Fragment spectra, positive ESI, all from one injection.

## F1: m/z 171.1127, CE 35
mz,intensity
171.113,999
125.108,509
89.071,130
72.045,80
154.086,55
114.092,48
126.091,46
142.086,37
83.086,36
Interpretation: Main product ions: 125.108 C7H13N2+, 89.071 C3H9N2O+, 72.045 C3H6NO+. Composition C8H15N2O2+; not identified further. It comes off at 22.1 min.

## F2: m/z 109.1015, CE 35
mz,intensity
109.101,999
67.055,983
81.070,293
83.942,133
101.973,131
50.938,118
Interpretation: Peaks explained: 81.070 C6H9+, 67.055 C5H7+. Composition C8H13+; not identified further. It comes off at 22.1 min.
Ranked candidates for C8H14O [M+H-H2O]+: 6% sulcatone, CC(=O)CCC=C(C)C; 94% not listed

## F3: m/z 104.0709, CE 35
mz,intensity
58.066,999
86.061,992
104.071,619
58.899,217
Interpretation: Fragment formulas: 86.061 C4H8NO+, 58.066 C3H8N+. Composition C4H10NO2+; not identified further. It comes off at 22.1 min.
Ranked candidates for C4H9NO2 [M+H]+: 23% 1-amino-1-hydroxybutan-2-one, CCC(=O)C(N)O; 12% azetidin-1-ylmethanediol, OC(O)N1CCC1; 3% 3-aminoisobutanoic acid, CC(CN)C(=O)O; 62% not listed

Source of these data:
Source: Mus musculus
Instrument: Thermo Q Exactive Orbitrap
Sample metadata: method: HILIC, polarity switching, 13C-glucose tracing; genotype: wild type; material: placenta; chromatography: HILIC; SeQuant ZIC-HILIC (150 x 2.1mm,5um)
Title: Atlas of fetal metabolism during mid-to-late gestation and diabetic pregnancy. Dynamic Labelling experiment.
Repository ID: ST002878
